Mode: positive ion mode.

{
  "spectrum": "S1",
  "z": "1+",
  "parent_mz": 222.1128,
  "msms": [[57.0703,95,"C4H9+"],[58.0657,388,"C3H8N+"],[73.0287,65,"C3H5O2+"],[90.9767,105],[91.0539,110,"C7H7+"],[119.0493,425,"C8H7O+"],[135.0442,89,"C8H7O2+"],[149.0234,317,"C8H5O3+"],[153.9806,68],[163.0392,200,"C9H7O3+"],[163.0757,70,"C10H11O2+"],[177.0551,108,"C10H9O3+"],[178.1228,390,"C11H16NO+"],[198.0187,247],[198.9778,70],[199.9968,76],[200.0168,141],[222.1128,1000,"C12H16NO3+ (precursor)"]]
}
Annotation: Ion formula C12H16NO3+; adduct and structure open. Observed at 5 s.

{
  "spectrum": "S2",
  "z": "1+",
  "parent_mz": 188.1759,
  "msms": [[72.0810,1000,"C4H10N+"],[73.0843,42],[84.0809,131,"C5H10N+"],[100.0756,827,"C5H10NO+"],[101.0789,46],[112.1121,20,"C7H14N+"],[114.0913,33,"C6H12NO+"],[117.1022,166,"C5H13N2O+"],[126.0912,43],[129.1021,133,"C6H13N2O+"],[130.0862,68],[147.1127,22],[171.1491,383,"C9H19N2O+"],[172.1527,44],[188.1756,350,"C9H22N3O+ (precursor)"]]
}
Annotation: [M+H]+ of N1-Acetylspermidine (C9H21N3O); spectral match. CC(=O)NCCCNCCCCN. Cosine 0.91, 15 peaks. Observed at 16 s.

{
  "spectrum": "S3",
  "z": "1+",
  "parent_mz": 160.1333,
  "msms": [[55.0547,69,"C4H7+"],[59.0496,13],[60.0812,264,"C3H10N+"],[70.0654,12],[72.0810,24,"C4H10N+"],[83.0492,47,"C5H7O+"],[84.0808,10],[84.9598,17],[90.0550,15],[101.0597,417,"C5H9O2+"],[102.0630,25],[110.0085,16],[117.9903,26],[119.9876,20],[128.0191,54],[133.0344,19],[136.0009,12],[160.1332,1000,"C8H18NO2+ (precursor)"]]
}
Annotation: Ion formula C8H18NO2+; adduct and structure open. Observed at 17 s.

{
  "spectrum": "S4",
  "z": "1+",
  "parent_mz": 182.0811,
  "msms": [[91.0542,54,"C7H7+"],[95.0491,21,"C6H7O+"],[113.9637,91],[119.0491,201,"C8H7O+"],[123.0440,352,"C7H7O2+"],[124.0473,31],[131.9742,20],[136.0756,1000,"C8H10NO+"],[137.0791,96],[137.1072,101],[141.9585,25],[147.0439,188,"C9H7O2+"],[148.0473,22],[154.0499,25],[165.0546,480,"C9H9O3+"],[166.0580,54],[182.0811,57,"C9H12NO3+ (precursor)"]]
}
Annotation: Putatively Tyrosine (C9H11NO3, [M+H]+): NC(Cc1ccc(O)cc1)C(=O)O. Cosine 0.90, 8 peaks. Observed at 23 s.

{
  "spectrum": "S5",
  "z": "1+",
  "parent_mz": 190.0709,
  "msms": [[55.0547,25],[72.0810,104,"C4H10N+"],[84.0445,277,"C4H6NO+"],[84.0808,34,"C5H10N+"],[100.0756,30],[101.0597,73,"C5H9O2+"],[102.0549,179,"C4H8NO2+"],[105.9629,29],[118.0862,81,"C5H12NO2+"],[126.0913,34],[130.0498,1000,"C5H8NO3+"],[131.0533,63],[144.0655,38,"C6H10NO3+"],[144.1019,33],[148.0603,175,"C5H10NO4+"],[154.1225,45],[172.0603,34,"C7H10NO4+"],[172.1331,48]]
}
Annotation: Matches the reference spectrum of N-acetyl-dl-glutamic acid. Formula C7H11NO5, ion [M+H]+, structure CC(=O)NC(CCC(=O)O)C(=O)O. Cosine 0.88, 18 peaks. Observed at 23 s.

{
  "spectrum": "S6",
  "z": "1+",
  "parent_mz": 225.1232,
  "msms": [[55.0547,48,"C4H7+"],[84.0809,24,"C5H10N+"],[101.0597,122,"C5H9O2+"],[108.0444,85,"C6H6NO+"],[109.0760,101,"C6H9N2+"],[110.0714,32],[123.0916,53,"C7H11N2+"],[126.0549,199,"C6H8NO2+"],[135.0915,83,"C8H11N2+"],[138.0549,31,"C7H8NO2+"],[153.1022,61,"C8H13N2O+"],[163.0866,45,"C9H11N2O+"],[179.1179,50,"C10H15N2O+"],[181.0974,88,"C9H13N2O2+"],[181.1334,193,"C10H17N2O+"],[182.1373,25],[198.0873,61],[225.1234,1000,"C11H17N2O3+ (precursor)"]]
}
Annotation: Ion formula C11H17N2O3+; adduct and structure open. Observed at 24 s.

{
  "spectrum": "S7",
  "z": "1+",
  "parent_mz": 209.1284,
  "msms": [[55.0548,272,"C4H7+"],[59.0496,54,"C3H7O+"],[70.0655,45,"C4H8N+"],[83.0493,132,"C5H7O+"],[84.0809,65,"C5H10N+"],[86.0602,725,"C4H8NO+"],[86.0966,73,"C5H12N+"],[87.0442,352,"C4H7O2+"],[101.0598,658,"C5H9O2+"],[109.0761,744,"C6H9N2+"],[110.0794,45],[123.0916,340,"C7H11N2+"],[139.0499,47,"C6H7N2O2+"],[149.1073,161,"C9H13N2+"],[150.0549,61,"C8H8NO2+"],[151.0866,144,"C8H11N2O+"],[193.1086,67],[209.1285,1000,"C11H17N2O2+ (precursor)"]]
}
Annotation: Ion formula C11H17N2O2+; adduct and structure open. Observed at 25 s.

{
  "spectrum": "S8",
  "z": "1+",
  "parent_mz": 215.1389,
  "msms": [[55.0548,26,"C4H7+"],[70.0655,118,"C4H8N+ pyrrolinium (proline/pyrrolidine immonium)"],[72.0811,526,"C4H10N+ valine immonium"],[73.0844,24],[84.0809,31,"C5H10N+"],[116.0706,1000,"C5H10NO2+"],[117.0740,60],[155.0703,30],[197.0924,27],[215.1392,129,"C10H19N2O3+ (precursor)"]]
}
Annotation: Putatively Valylproline (C10H18N2O3, [M+H]+): CC(C)C(N)C(=O)N1CCCC1C(=O)O. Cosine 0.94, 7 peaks. Observed at 28 s.

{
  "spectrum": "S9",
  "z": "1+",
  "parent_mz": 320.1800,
  "msms": [[60.0449,68,"C2H6NO+"],[70.0654,77,"C4H8N+"],[72.0811,54,"C4H10N+"],[84.0810,82,"C5H10N+"],[86.0965,301,"C5H12N+"],[87.0554,84,"C3H7N2O+"],[102.0550,48,"C4H8NO2+"],[116.0706,44,"C5H10NO2+"],[120.0658,72,"C4H10NO3+"],[128.1071,68,"C7H14NO+"],[138.0549,84,"C7H8NO2+"],[144.0656,41,"C6H10NO3+"],[173.1285,1000,"C8H17N2O2+"],[174.1319,83],[182.0814,61],[186.0762,42,"C8H12NO4+"],[201.1232,209,"C9H17N2O3+"],[235.9638,50]]
}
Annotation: C13H26N3O6+; most likely C13H25N3O6 as [M+H]+. No structure assigned. Observed at 33 s.
Chance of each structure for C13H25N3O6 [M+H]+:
- 30% Ser-Leu-Thr, CC(C)CC(NC(=O)C(N)CO)C(=O)NC(C(=O)O)C(C)O
- 12% Ser-Ile-Thr, CCC(C)C(NC(=O)C(N)CO)C(=O)NC(C(=O)O)C(C)O
- 58% none of these

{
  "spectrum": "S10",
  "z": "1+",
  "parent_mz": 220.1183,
  "msms": [[60.0448,292],[69.0702,36,"C5H9+"],[72.0447,71,"C3H6NO+"],[85.0649,65,"C5H9O+"],[86.0965,176,"C5H12N+"],[90.0550,1000,"C3H8NO2+"],[95.0492,35,"C6H7O+"],[98.0236,68,"C4H4NO2+"],[103.0754,79,"C5H11O2+"],[116.0342,163,"C4H6NO3+"],[124.0757,106,"C7H10NO+"],[132.1019,248],[142.0863,65,"C7H12NO2+"],[173.1284,150],[184.0968,240,"C9H14NO3+"],[202.1073,334,"C9H16NO4+"],[203.1106,45],[220.1182,396,"C9H18NO5+ (precursor)"]]
}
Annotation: Tentative: pantothenic acid (C9H17NO5, [M+H]+), CC(C)(CO)C(O)C(=O)NCCC(=O)O, or a close isomer. Observed at 36 s.

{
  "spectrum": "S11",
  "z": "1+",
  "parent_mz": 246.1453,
  "msms": [[69.0702,209,"C5H9+"],[86.0965,488,"C5H12N+"],[87.0554,628,"C3H7N2O+"],[104.0530,129],[107.0604,242,"C6H7N2+"],[110.0237,208,"C5H4NO2+"],[116.0706,257,"C5H10NO2+"],[132.1018,294,"C6H14NO2+"],[141.1022,609,"C7H13N2O+"],[165.0786,151,"C9H11NO2+•"],[166.0864,1000,"C9H12NO2+"],[183.1129,177,"C9H15N2O2+"],[187.1078,695,"C8H15N2O3+"],[200.1398,344,"C9H18N3O2+"],[212.0917,946],[213.0945,148],[229.1186,528,"C10H17N2O4+"],[246.1462,134,"C10H20N3O4+ (precursor)"]]
}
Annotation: C10H20N3O4+; most likely C10H19N3O4 as [M+H]+. No structure assigned. Class: Carboxylic acids and derivatives. Observed at 37 s.
Chance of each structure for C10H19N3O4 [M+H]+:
- 18% Asparaginyl-Isoleucine, CCC(C)C(NC(=O)C(N)CC(N)=O)C(=O)O
- 4% Asn-Leu, CC(C)CC(NC(=O)C(N)CC(N)=O)C(=O)O
- 78% none of these

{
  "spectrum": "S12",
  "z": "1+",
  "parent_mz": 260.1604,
  "msms": [[70.0655,47,"C4H8N+"],[83.0606,380,"C4H7N2+"],[84.0445,459,"C4H6NO+"],[84.0809,83,"C5H10N+"],[86.0966,670,"C5H12N+"],[101.0711,90,"C4H9N2O+"],[129.0658,142,"C5H9N2O2+"],[132.1020,517,"C6H14NO2+"],[143.1179,125,"C7H15N2O+"],[196.1445,132,"C10H18N3O+"],[197.1285,754,"C10H17N2O2+"],[198.1318,56],[214.1083,60,"C10H16NO4+"],[225.1237,69,"C11H17N2O3+"],[242.1500,1000,"C11H20N3O3+"],[243.1339,586,"C11H19N2O4+"],[243.1540,99],[244.1376,77]]
}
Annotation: C11H22N3O4+; most likely C11H21N3O4 as [M+H]+. No structure assigned. Class: Carboxylic acids and derivatives. Observed at 38 s.
Chance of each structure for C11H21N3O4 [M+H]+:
- 10% Gln-Ile, CCC(C)C(NC(=O)C(N)CCC(N)=O)C(=O)O
- 6% Gln-Leu, CC(C)CC(NC(=O)C(N)CCC(N)=O)C(=O)O
- 84% none of these

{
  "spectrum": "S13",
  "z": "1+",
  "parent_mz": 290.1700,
  "msms": [[72.0811,211,"C4H10N+"],[74.0602,315,"C3H8NO+"],[84.0807,283,"C5H10N+"],[84.9599,134],[86.0601,286,"C4H8NO+"],[86.0965,721,"C5H12N+"],[101.0599,145,"C5H9O2+"],[113.0709,315,"C5H9N2O+"],[131.0814,1000,"C5H11N2O2+"],[132.1020,471,"C6H14NO2+"],[136.0757,175,"C8H10NO+"],[154.0864,282,"C8H12NO2+"],[159.0765,571,"C6H11N2O3+"],[192.9113,194],[228.1233,162,"C11H18NO4+"],[248.9000,289],[266.9113,181],[272.1588,143,"C12H22N3O4+"]]
}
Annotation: C12H24N3O5+; most likely C12H23N3O5 as [M+H]+. No structure assigned. Observed at 48 s.
Chance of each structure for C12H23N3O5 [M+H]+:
- 14% Gly-Thr-Leu, CC(C)CC(NC(=O)C(NC(=O)CN)C(C)O)C(=O)O
- 3% Gly-Thr-Ile, CCC(C)C(NC(=O)C(NC(=O)CN)C(C)O)C(=O)O
- 83% none of these

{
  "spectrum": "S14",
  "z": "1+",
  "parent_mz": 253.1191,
  "msms": [[60.0449,625,"C2H6NO+"],[70.0655,80,"C4H8N+"],[84.0811,125,"C5H10N+"],[86.0966,65,"C5H12N+"],[104.1071,81],[112.0757,61],[120.0808,684,"C8H10N+"],[121.0842,69],[148.1121,59],[149.1073,46],[166.0863,1000,"C9H12NO2+"],[167.0898,109],[183.0513,61],[193.0962,52],[195.1128,82,"C10H15N2O2+"],[207.1133,231,"C11H15N2O2+"],[234.1130,65],[253.1192,239,"C12H17N2O4+ (precursor)"]]
}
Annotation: [M+H]+ of C12H16N2O4. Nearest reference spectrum Ser-phe, c1ccccc1CC(NC(=O)C(N)CO)C(=O)O; the fit is partial, so an isomer is as likely. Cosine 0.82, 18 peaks. Observed at 53 s.

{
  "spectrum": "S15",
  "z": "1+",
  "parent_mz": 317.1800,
  "msms": [[70.0655,135,"C4H8N+"],[84.0445,160,"C4H6NO+"],[84.0809,178,"C5H10N+"],[86.0966,904,"C5H12N+"],[87.0555,143,"C3H7N2O+"],[96.0444,133,"C5H6NO+"],[102.0551,248,"C4H8NO2+"],[113.0709,169,"C5H9N2O+"],[116.0708,145,"C5H10NO2+"],[124.0394,340,"C6H6NO2+"],[132.1019,647,"C6H14NO2+"],[141.0659,962,"C6H9N2O2+"],[158.0924,586,"C6H12N3O2+"],[159.0765,1000,"C6H11N2O3+"],[179.0819,369],[186.0875,397,"C7H12N3O3+"],[187.0714,721,"C7H11N2O4+"],[203.1387,136,"C9H19N2O3+"]]
}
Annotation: C13H25N4O5+; most likely C13H24N4O5 as [M+H]+. No structure assigned. Observed at 54 s.
Chance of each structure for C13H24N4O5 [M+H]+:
- 5% Gln-Gly-Leu, CC(C)CC(NC(=O)CNC(=O)C(N)CCC(N)=O)C(=O)O
- 5% Gln-Gly-Ile, CCC(C)C(NC(=O)CNC(=O)C(N)CCC(N)=O)C(=O)O
- 90% none of these

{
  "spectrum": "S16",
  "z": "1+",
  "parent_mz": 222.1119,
  "msms": [[58.0656,412,"C3H8N+"],[70.0655,159,"C4H8N+"],[87.0441,282,"C4H7O2+"],[91.0539,123,"C7H7+"],[101.0598,258,"C5H9O2+"],[113.9637,136],[114.1027,143],[119.0491,457,"C8H7O+"],[120.0808,537,"C8H10N+"],[123.0916,302],[137.1072,203],[149.0236,406,"C8H5O3+"],[163.0389,242,"C9H7O3+"],[166.0861,339,"C9H12NO2+"],[177.0547,138,"C10H9O3+"],[177.1034,199],[178.1225,401,"C11H16NO+"],[222.1118,1000,"C12H16NO3+ (precursor)"]]
}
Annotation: C12H16NO3+; most likely C12H15NO3 as [M+H]+. No structure assigned. Observed at 56 s.

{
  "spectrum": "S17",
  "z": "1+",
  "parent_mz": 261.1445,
  "msms": [[57.0704,23],[69.0702,31],[84.0446,305,"C4H6NO+"],[84.0808,35],[86.0966,1000,"C5H12N+"],[87.0998,55],[130.0499,157,"C5H8NO3+"],[132.1019,689,"C6H14NO2+"],[133.1057,52],[170.1176,44,"C9H16NO2+"],[189.1236,23],[198.1124,159,"C10H16NO3+"],[199.1165,24],[244.1185,121,"C11H18NO5+"],[261.1464,178,"C11H21N2O5+ (precursor)"]]
}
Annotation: [M+H]+, C11H20N2O5, C(CC(=O)NC(CC(C)C)C(=O)O)C(N)C(=O)O, gamma-Glutamylleucine [level 2] Regioisomers cannot be ruled out by MS2. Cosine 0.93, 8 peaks. Observed at 61 s.

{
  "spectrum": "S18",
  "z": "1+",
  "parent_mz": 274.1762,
  "msms": [[70.0654,34],[72.0810,85,"C4H10N+"],[84.0811,33],[84.9597,26],[86.0965,526,"C5H12N+"],[87.0997,24],[115.0866,1000,"C5H11N2O+"],[116.0900,79],[121.0650,26],[132.1019,525,"C6H14NO2+"],[143.0815,769,"C6H11N2O2+"],[144.0858,47],[157.1336,66,"C8H17N2O+"],[192.1382,74],[203.1390,267,"C9H19N2O3+"],[211.1120,21],[232.9288,97],[250.9368,25]]
}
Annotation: C12H24N3O4+; most likely C12H23N3O4 as [M+H]+. No structure assigned. Observed at 68 s.
Chance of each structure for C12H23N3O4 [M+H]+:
- 19% Ala-Ala-Leu, CC(C)CC(NC(=O)C(C)NC(=O)C(C)N)C(=O)O
- 14% Ala-Ala-Ile, CCC(C)C(NC(=O)C(C)NC(=O)C(C)N)C(=O)O
- 67% none of these

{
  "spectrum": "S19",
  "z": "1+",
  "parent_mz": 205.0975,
  "msms": [[118.0651,56,"C8H8N+"],[128.9509,31],[132.0807,40,"C9H10N+"],[144.0807,105,"C10H10N+"],[146.0600,639,"C9H8NO+"],[146.9610,24],[147.0635,72],[159.0918,88,"C10H11N2+"],[163.9402,67],[170.0603,32,"C11H8NO+"],[181.9502,38],[188.0705,1000,"C11H10NO2+"],[189.0740,161],[194.9996,31]]
}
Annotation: Tryptophan, C11H12N2O2, [M+H]+, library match (level 2). SMILES NC(Cc1c[nH]c2ccccc12)C(=O)O The isomer O=C(O)CNCc1c[nH]c2ccccc12 fits about as well. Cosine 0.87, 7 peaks. Observed at 69 s.

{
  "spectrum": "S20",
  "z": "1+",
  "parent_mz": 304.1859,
  "msms": [[69.0703,75,"C5H9+"],[74.0603,560,"C3H8NO+"],[84.0809,182,"C5H10N+"],[86.0966,333,"C5H12N+"],[100.0757,397,"C5H10NO+"],[101.0709,96,"C4H9N2O+"],[110.0602,76,"C6H8NO+"],[111.1170,161,"C8H15+"],[120.0654,129,"C4H10NO3+"],[127.0866,127,"C6H11N2O+"],[129.1022,86,"C6H13N2O+"],[130.0864,102,"C6H12NO2+"],[132.1019,229,"C6H14NO2+"],[145.0972,1000,"C6H13N2O2+"],[173.0922,832,"C7H13N2O3+"],[203.1395,99,"C9H19N2O3+"],[233.1492,134,"C10H21N2O4+"],[253.8805,78]]
}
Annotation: C13H26N3O5+; most likely C13H25N3O5 as [M+H]+. No structure assigned. Observed at 72 s.
Chance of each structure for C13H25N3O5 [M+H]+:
- 11% Ala-Thr-Leu, CC(C)CC(NC(=O)C(NC(=O)C(C)N)C(C)O)C(=O)O
- 6% Thr-Ala-Leu, CC(C)CC(NC(=O)C(C)NC(=O)C(N)C(C)O)C(=O)O
- 4% Ala-Thr-Ile, CCC(C)C(NC(=O)C(NC(=O)C(C)N)C(C)O)C(=O)O
- 79% none of these

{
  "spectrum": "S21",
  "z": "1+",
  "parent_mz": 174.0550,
  "msms": [[122.0194,30],[128.0493,21],[146.0601,1000,"C9H8NO+"],[147.0636,109],[149.9405,30],[149.9611,21],[150.0143,58],[156.1020,220],[174.0550,832,"C10H8NO2+ (precursor)"]]
}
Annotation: C10H8NO2+; most likely C10H7NO2 as [M+H]+. No structure assigned. Observed at 81 s.
Chance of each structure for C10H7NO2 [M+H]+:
- 48% 2-quinolinecarboxylic acid, O=C(O)c1ccc2ccccc2n1
- 52% none of these

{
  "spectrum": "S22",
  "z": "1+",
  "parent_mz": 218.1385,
  "msms": [[83.0493,201,"C5H7O+"],[84.0809,235,"C5H10N+"],[86.0966,542,"C5H12N+"],[107.0856,279,"C8H11+"],[109.1015,233,"C8H13+"],[111.0442,609,"C6H7O2+"],[120.0807,233,"C8H10N+"],[129.0545,208,"C6H9O3+"],[135.0805,594,"C9H11O+"],[148.0968,312,"C6H14NO3+"],[153.0914,209,"C9H13O2+"],[154.1227,507,"C9H16NO+"],[155.0704,1000,"C8H11O3+"],[172.1332,571,"C9H18NO2+"],[173.0813,830,"C8H13O4+"],[181.0862,305],[194.9435,760],[199.0972,307]]
}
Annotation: Ion formula C10H20NO4+; adduct and structure open. Observed at 86 s.

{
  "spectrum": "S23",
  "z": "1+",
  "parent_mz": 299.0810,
  "msms": [[61.0111,748,"C2H5S+"],[69.0338,54,"C4H5O+"],[70.0655,81],[72.0811,24],[75.0266,401,"C3H7S+"],[84.0809,212],[86.0965,25],[97.0285,389,"C5H5O2+"],[103.0212,130,"C4H7OS+"],[115.0391,36,"C5H7O3+"],[127.1230,96],[137.0458,201,"C5H5N4O+"],[145.0318,694,"C6H9O2S+"],[146.0348,29],[163.0424,1000,"C6H11O3S+"],[164.0456,66],[229.1553,41],[281.2220,33]]
}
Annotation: C11H14N4O4S, seen as [M+H]+. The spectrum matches 5'-Methylthioinosine, CSCC1OC(n2cnc3c(=O)nc[nH]c32)C(O)C1O (MSI level 2). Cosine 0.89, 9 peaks. Observed at 88 s.

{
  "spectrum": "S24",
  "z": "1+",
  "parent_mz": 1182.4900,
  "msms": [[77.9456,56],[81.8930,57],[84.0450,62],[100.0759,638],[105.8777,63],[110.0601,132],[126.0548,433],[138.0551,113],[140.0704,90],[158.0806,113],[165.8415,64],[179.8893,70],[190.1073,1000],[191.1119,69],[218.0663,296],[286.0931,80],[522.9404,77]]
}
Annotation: No annotation. Observed at 90 s.

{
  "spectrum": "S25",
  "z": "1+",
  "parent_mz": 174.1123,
  "msms": [[69.0702,72,"C5H9+"],[95.0856,79,"C7H11+"],[97.0649,42,"C6H9O+"],[110.0602,23],[111.0804,31],[122.0194,59],[126.0913,30],[131.9298,30],[138.0912,50,"C8H12NO+"],[139.0754,37],[146.0600,111],[149.9405,58],[149.9607,26],[150.0143,126],[151.9376,29],[156.1020,1000,"C8H14NO2+"],[157.1057,104],[174.1127,70,"C8H16NO3+ (precursor)"]]
}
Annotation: Ion formula C8H16NO3+; adduct and structure open. Observed at 96 s.

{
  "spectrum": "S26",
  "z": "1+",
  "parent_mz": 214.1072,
  "msms": [[84.0810,329,"C5H10N+"],[86.0967,362,"C5H12N+"],[95.0492,400,"C6H7O+"],[123.0804,427,"C8H11O+"],[136.0757,667,"C8H10NO+"],[141.0004,440],[151.0755,923,"C9H11O2+"],[153.0909,480,"C9H13O2+"],[154.1229,320],[155.0703,331,"C8H11O3+"],[161.0122,715],[164.0707,973,"C9H10NO2+"],[169.0868,436,"C9H13O3+"],[182.0814,1000,"C9H12NO3+"],[183.1495,388],[196.0967,570,"C10H14NO3+"],[197.0807,407,"C10H13O4+"],[214.1076,931,"C10H16NO4+ (precursor)"]]
}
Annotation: C10H16NO4+; most likely C10H15NO4 as [M+H]+. No structure assigned. Observed at 101 s.

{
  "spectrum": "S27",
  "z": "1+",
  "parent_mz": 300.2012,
  "msms": [[70.0655,20],[86.0966,22],[89.0598,1000,"C4H9O2+"],[90.0630,46],[107.0704,22],[116.0706,32],[133.0860,546,"C6H13O3+"],[134.0893,37],[177.1123,172],[195.1228,28],[239.1498,29],[283.1748,407,"C12H27O7+"],[284.1781,66]]
}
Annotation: C12H26O7, seen as [M+NH4]+; assigned to Hexaethylene glycol, OCCOCCOCCOCCOCCOCCO. Observed at 101 s.
Chance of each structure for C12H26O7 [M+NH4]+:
- 94% Hexaethylene glycol, OCCOCCOCCOCCOCCOCCO
- 6% none of these

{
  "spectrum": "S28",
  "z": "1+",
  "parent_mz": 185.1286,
  "msms": [[55.0548,93,"C4H7+"],[60.0449,24],[83.0857,277,"C6H11+"],[84.9599,26],[126.0913,1000,"C7H12NO+"],[127.0948,83],[139.0755,33],[140.1070,45,"C8H14NO+"],[168.1020,70,"C9H14NO2+"],[185.1285,329,"C9H17N2O2+ (precursor)"]]
}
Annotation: Ion formula C9H17N2O2+; adduct and structure open. Observed at 103 s.

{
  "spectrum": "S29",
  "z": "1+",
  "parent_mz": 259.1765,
  "msms": [[60.0562,52],[69.0703,29],[84.0810,58,"C5H10N+"],[86.0602,154,"C4H8NO+"],[86.0966,67,"C5H12N+"],[126.0914,133,"C7H12NO+"],[128.0819,803,"C5H10N3O+"],[129.0856,45],[146.0925,494,"C5H12N3O2+"],[147.0971,21],[149.0599,53],[154.1228,480,"C9H16NO+"],[155.1263,48],[189.1243,22],[200.1282,890,"C10H18NO3+"],[201.0855,21],[201.1320,114],[259.1764,1000,"C11H23N4O3+ (precursor)"]]
}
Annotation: C11H23N4O3+; most likely C11H22N4O3 as [M+H]+. No structure assigned. Observed at 103 s.

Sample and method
Species: Rattus norvegicus
Mass spectrometer: Q Exactive
Material: feces
Study: ONR RatStudy
